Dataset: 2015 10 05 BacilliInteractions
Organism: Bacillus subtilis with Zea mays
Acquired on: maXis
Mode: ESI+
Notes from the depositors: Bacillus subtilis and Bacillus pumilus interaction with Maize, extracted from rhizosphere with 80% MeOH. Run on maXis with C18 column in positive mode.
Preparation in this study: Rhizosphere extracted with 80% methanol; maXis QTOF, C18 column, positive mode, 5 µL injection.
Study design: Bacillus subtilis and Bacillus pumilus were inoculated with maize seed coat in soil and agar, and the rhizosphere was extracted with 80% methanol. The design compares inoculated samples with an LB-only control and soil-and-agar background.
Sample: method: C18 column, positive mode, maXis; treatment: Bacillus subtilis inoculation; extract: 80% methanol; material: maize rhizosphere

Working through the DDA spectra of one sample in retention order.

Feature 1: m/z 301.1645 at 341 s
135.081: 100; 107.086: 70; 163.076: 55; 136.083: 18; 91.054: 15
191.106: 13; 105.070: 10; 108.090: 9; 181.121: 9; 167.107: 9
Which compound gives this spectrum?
Assigned ions: 135.081 C9H11O+, 107.086 C8H11+. Likely formula C15H24O6 ([M+H]+, ion C15H25O6+). Estimated probability 0.95.

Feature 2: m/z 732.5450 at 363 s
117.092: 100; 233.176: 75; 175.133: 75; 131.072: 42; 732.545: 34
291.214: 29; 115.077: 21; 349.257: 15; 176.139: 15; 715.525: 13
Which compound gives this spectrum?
Assigned ions: 233.176 C12H25O4+, 117.092 C6H13O2+. Ion formula C36H78NO13+; adduct and structure open. Estimated probability 0.97.

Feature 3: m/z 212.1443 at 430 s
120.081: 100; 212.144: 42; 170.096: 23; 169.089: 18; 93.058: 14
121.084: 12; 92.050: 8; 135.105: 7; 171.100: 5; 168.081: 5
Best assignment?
Fragments: 170.096 C12H12N+, 120.081 C8H10N+. Likely formula C15H17N ([M+H]+, ion C15H18N+). Class: Benzene and substituted derivatives. Estimated probability 0.98.
Ranked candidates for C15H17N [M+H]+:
- N-phenyl-4-propan-2-ylaniline, CC(C)c1ccc(Nc2ccccc2)cc1 60%
- other 40%

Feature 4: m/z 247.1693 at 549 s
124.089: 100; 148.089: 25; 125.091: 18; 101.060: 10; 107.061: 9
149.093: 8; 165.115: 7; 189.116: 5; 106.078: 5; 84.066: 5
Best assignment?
Ion formula C16H23O2+; adduct and structure open. Estimated probability 0.96.

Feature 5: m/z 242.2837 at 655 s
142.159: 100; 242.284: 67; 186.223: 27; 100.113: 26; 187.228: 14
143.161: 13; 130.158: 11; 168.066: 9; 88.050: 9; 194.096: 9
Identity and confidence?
Fragment formulas: 186.223 C12H28N+, 142.159 C9H20N+, 130.158 C8H20N+, 100.113 C6H14N+. Ion formula C16H36N+; adduct and structure open. Class: Organonitrogen compounds. Estimated probability 1.00.
